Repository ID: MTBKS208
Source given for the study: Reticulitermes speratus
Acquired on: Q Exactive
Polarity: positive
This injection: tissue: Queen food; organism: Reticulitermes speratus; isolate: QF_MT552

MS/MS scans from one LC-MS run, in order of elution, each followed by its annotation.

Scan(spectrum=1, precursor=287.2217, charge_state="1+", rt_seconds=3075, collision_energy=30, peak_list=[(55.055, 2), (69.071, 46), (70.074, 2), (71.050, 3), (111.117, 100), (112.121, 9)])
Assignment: [M+H]+ of C16H30O4: 2,2,4-Trimethyl-1,3-pentadienol diisobutyrate, CC(C)C(=O)OCC(C)(C)C(OC(=O)C(C)C)C(C)C.
Possible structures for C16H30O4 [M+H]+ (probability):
- 93% 2,2,4-Trimethyl-1,3-pentadienol diisobutyrate, CC(C)C(=O)OCC(C)(C)C(OC(=O)C(C)C)C(C)C
- 7% other
Peaks:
- 111.117: C8H15+
- 69.071: C5H9+

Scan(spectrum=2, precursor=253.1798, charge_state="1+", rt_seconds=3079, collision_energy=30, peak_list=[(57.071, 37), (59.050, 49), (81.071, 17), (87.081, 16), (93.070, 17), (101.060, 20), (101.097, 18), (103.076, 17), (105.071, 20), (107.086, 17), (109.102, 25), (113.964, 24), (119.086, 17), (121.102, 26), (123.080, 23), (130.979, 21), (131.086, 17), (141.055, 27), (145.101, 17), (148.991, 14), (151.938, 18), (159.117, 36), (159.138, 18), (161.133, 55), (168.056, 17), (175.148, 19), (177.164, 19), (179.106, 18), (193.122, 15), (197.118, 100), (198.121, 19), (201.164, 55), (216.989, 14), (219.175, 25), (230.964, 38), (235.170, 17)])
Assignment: Ion formula C15H25O3+; adduct and structure open.
Peaks:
- 235.170: C15H23O2+ (loss of H2O)
- 197.118: C11H17O3+ (loss of C4H8)
- 179.106: C11H15O2+ (loss of C4H10O)
- 177.164: C13H21+ (loss of C2H4O3)
- 175.148: C13H19+ (loss of C2H6O3)
- 161.133: C12H17+ (loss of C3H8O3)
- 159.138: C9H19O2+ (loss of C6H6O)
- 159.117: C12H15+ (loss of C3H10O3)
- 141.055: C7H9O3+
- 131.086: C10H11+
- 123.080: C8H11O+
- 121.102: C9H13+
- 119.086: C9H11+
- 109.102: C8H13+
- 107.086: C8H11+
- 105.071: C8H9+
- 103.076: C5H11O2+
- 101.097: C6H13O+
- 101.060: C5H9O2+
- 93.070: C7H9+
- 87.081: C5H11O+
- 81.071: C6H9+
- 59.050: C3H7O+
- 57.071: C4H9+

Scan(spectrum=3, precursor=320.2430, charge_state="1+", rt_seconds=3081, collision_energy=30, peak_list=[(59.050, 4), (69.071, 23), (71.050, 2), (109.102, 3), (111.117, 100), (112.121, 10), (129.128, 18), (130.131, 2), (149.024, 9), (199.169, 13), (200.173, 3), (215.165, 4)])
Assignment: Likely formula C16H30O5 ([M+NH4]+, ion C16H34NO5+).
Peaks:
- 199.169: C12H23O2+
- 129.128: C8H17O+
- 111.117: C8H15+
- 69.071: C5H9+
- 59.050: C3H7O+

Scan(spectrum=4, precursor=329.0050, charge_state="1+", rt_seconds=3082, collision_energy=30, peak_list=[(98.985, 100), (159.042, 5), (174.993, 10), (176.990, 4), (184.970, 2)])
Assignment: Unassigned.

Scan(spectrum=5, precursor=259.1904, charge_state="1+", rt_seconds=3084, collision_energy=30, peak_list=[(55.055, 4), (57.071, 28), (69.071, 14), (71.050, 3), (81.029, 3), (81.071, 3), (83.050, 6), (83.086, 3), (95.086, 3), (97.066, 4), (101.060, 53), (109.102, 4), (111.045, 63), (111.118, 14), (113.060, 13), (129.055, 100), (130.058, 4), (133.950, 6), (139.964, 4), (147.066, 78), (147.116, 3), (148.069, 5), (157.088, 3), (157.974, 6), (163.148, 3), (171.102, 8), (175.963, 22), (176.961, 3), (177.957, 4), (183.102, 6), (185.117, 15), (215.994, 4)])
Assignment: Likely formula C14H26O4 ([M+H]+, ion C14H27O4+).
Possible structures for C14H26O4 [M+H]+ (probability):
- 49% Diisobutyl adipate, CC(C)COC(=O)CCCCC(=O)OCC(C)C
- 13% dibutyladipate, CCCCOC(=O)CCCCC(=O)OCCCC
- 38% other
Peaks:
- 185.117: C10H17O3+ (loss of C4H10O)
- 171.102: C9H15O3+ (loss of C5H12O)
- 147.066: C6H11O4+
- 129.055: C6H9O3+
- 113.060: C6H9O2+
- 111.118: C8H15+
- 111.045: C6H7O2+
- 109.102: C8H13+
- 101.060: C5H9O2+
- 97.066: C6H9O+
- 83.050: C5H7O+
- 69.071: C5H9+
- 57.071: C4H9+
- 55.055: C4H7+

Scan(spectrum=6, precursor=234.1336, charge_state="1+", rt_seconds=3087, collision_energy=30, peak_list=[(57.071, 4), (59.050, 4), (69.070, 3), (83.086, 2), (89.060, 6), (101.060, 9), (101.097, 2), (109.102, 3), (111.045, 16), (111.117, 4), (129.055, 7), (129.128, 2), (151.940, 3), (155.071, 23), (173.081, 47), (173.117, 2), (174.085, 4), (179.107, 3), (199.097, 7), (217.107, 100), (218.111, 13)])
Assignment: Ion formula C10H20NO5+; adduct and structure open.
Peaks:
- 217.107: C10H17O5+ (loss of NH3)
- 199.097: C10H15O4+ (loss of H2O + NH3)
- 173.081: C8H13O4+ (loss of C2H7NO)
- 155.071: C8H11O3+ (loss of C2H9NO2)
- 129.055: C6H9O3+
- 111.117: C8H15+
- 111.045: C6H7O2+
- 101.060: C5H9O2+
- 89.060: C4H9O2+
- 59.050: C3H7O+
- 57.071: C4H9+

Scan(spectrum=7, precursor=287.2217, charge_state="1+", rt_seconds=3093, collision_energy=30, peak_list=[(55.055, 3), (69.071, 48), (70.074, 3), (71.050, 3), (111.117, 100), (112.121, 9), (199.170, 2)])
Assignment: [M+H]+ of C16H30O4: 2,2,4-Trimethyl-1,3-pentadienol diisobutyrate, CC(C)C(=O)OCC(C)(C)C(OC(=O)C(C)C)C(C)C.
Possible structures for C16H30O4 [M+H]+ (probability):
- 93% 2,2,4-Trimethyl-1,3-pentadienol diisobutyrate, CC(C)C(=O)OCC(C)(C)C(OC(=O)C(C)C)C(C)C
- 7% other
Peaks:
- 111.117: C8H15+
- 69.071: C5H9+

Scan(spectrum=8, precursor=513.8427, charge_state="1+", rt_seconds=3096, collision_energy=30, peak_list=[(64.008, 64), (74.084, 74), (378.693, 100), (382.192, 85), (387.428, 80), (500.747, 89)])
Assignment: No confident match or formula.

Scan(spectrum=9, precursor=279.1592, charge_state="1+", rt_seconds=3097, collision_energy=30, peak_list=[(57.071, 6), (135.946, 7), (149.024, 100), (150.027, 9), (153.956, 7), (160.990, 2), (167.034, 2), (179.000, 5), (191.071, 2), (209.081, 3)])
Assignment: Likely formula C16H22O4 ([M+H]+, ion C16H23O4+).
Possible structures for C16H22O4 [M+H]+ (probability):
- 30% Dibutyl phthalate, CCCCOC(=O)c1ccccc1C(=O)OCCCC
- 9% Diisobutyl phthalate, CC(C)COC(=O)c1ccccc1C(=O)OCC(C)C
- 61% other
Peaks:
- 149.024: C8H5O3+
- 57.071: C4H9+

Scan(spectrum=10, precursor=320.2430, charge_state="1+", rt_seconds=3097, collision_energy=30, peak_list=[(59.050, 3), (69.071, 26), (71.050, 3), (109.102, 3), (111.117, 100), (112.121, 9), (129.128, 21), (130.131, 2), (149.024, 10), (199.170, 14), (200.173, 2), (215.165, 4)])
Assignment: Likely formula C16H30O5 ([M+NH4]+, ion C16H34NO5+).
Peaks:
- 199.170: C12H23O2+
- 129.128: C8H17O+
- 111.117: C8H15+
- 69.071: C5H9+

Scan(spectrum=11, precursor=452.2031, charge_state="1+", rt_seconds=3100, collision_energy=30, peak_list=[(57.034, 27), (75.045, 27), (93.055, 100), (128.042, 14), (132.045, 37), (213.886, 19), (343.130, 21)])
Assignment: Likely formula C21H26N2O8 ([M+NH4]+, ion C21H30N3O8+). Likely class: Benzene and substituted derivatives.
Possible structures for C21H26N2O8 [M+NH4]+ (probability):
- 21% O=C(Nc1ccc(Cc2ccc(NC(=O)OCC(O)CO)cc2)cc1)OCC(O)CO (in silico)
- 6% O=C(Nc1ccc(Cc2ccc(NC(=O)OC(CO)CO)cc2)cc1)OC(CO)CO
- 73% other
Peaks:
- 343.130: C18H19N2O5+
- 132.045: C8H6NO+
- 93.055: C3H9O3+
- 75.045: C3H7O2+
- 57.034: C3H5O+

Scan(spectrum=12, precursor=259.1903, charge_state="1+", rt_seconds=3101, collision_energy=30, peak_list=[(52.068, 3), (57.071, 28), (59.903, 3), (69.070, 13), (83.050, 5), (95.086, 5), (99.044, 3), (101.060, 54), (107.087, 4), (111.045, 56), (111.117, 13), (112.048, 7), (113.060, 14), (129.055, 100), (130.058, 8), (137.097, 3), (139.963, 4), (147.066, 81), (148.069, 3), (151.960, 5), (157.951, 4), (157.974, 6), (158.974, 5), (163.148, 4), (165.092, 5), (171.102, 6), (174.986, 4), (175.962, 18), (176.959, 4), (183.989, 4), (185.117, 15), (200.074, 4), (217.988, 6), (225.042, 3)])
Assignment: Likely formula C14H26O4 ([M+H]+, ion C14H27O4+). Likely class: Fatty Acyls.
Possible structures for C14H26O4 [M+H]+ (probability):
- 49% Diisobutyl adipate, CC(C)COC(=O)CCCCC(=O)OCC(C)C
- 13% dibutyladipate, CCCCOC(=O)CCCCC(=O)OCCCC
- 38% other
Peaks:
- 185.117: C10H17O3+ (loss of C4H10O)
- 171.102: C9H15O3+ (loss of C5H12O)
- 147.066: C6H11O4+
- 129.055: C6H9O3+
- 113.060: C6H9O2+
- 111.117: C8H15+
- 111.045: C6H7O2+
- 101.060: C5H9O2+
- 95.086: C7H11+
- 83.050: C5H7O+
- 69.070: C5H9+
- 57.071: C4H9+

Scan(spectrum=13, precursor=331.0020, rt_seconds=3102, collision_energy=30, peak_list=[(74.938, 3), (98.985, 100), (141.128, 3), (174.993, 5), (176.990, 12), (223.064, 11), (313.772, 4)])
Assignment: Not annotated.

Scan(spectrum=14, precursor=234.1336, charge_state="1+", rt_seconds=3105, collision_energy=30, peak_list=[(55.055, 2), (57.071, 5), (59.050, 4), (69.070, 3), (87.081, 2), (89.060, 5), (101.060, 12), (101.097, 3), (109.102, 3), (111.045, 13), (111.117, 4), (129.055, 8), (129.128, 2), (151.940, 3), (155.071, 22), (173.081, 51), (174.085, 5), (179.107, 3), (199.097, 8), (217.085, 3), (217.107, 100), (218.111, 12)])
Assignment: Ion formula C10H20NO5+; adduct and structure open.
Peaks:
- 217.107: C10H17O5+ (loss of NH3)
- 199.097: C10H15O4+ (loss of H2O + NH3)
- 173.081: C8H13O4+ (loss of C2H7NO)
- 155.071: C8H11O3+ (loss of C2H9NO2)
- 129.055: C6H9O3+
- 111.045: C6H7O2+
- 101.060: C5H9O2+
- 89.060: C4H9O2+
- 59.050: C3H7O+
- 57.071: C4H9+

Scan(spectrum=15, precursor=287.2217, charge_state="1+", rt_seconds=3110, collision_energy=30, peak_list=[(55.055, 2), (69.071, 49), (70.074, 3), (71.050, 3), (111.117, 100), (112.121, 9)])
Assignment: [M+H]+ of C16H30O4: 2,2,4-Trimethyl-1,3-pentadienol diisobutyrate, CC(C)C(=O)OCC(C)(C)C(OC(=O)C(C)C)C(C)C.
Possible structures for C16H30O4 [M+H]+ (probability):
- 93% 2,2,4-Trimethyl-1,3-pentadienol diisobutyrate, CC(C)C(=O)OCC(C)(C)C(OC(=O)C(C)C)C(C)C
- 7% other
Peaks:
- 111.117: C8H15+
- 69.071: C5H9+

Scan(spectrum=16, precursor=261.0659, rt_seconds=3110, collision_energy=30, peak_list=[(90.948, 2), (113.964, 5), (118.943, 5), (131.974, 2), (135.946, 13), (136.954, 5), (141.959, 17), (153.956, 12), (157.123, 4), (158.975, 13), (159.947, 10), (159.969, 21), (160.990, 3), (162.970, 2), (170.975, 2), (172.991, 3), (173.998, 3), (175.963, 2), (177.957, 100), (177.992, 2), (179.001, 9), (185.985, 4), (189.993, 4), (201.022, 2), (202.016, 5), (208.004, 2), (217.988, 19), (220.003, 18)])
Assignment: Unknown.

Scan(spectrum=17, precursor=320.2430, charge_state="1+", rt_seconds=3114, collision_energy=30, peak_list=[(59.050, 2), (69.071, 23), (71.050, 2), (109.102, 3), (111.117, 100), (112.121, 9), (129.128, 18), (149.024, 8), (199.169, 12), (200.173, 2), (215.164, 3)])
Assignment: Likely formula C16H30O5 ([M+NH4]+, ion C16H34NO5+).
Peaks:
- 199.169: C12H23O2+
- 129.128: C8H17O+
- 111.117: C8H15+
- 69.071: C5H9+

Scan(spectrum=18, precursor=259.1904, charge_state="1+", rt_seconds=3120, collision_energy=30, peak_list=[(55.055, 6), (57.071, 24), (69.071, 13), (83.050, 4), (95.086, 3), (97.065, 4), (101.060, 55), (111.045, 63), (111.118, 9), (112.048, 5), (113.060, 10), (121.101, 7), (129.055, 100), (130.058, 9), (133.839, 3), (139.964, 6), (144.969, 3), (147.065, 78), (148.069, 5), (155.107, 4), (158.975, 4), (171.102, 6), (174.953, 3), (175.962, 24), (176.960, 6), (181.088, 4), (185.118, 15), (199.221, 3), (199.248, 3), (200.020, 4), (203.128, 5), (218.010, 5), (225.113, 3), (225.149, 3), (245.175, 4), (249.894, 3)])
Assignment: Likely formula C14H26O4 ([M+H]+, ion C14H27O4+).
Possible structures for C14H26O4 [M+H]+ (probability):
- 49% Diisobutyl adipate, CC(C)COC(=O)CCCCC(=O)OCC(C)C
- 13% dibutyladipate, CCCCOC(=O)CCCCC(=O)OCCCC
- 38% other
Peaks:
- 203.128: C10H19O4+ (loss of C4H8)
- 185.118: C10H17O3+ (loss of C4H10O)
- 171.102: C9H15O3+ (loss of C5H12O)
- 147.065: C6H11O4+
- 129.055: C6H9O3+
- 121.101: C9H13+
- 113.060: C6H9O2+
- 111.118: C8H15+
- 111.045: C6H7O2+
- 101.060: C5H9O2+
- 83.050: C5H7O+
- 69.071: C5H9+
- 57.071: C4H9+
- 55.055: C4H7+
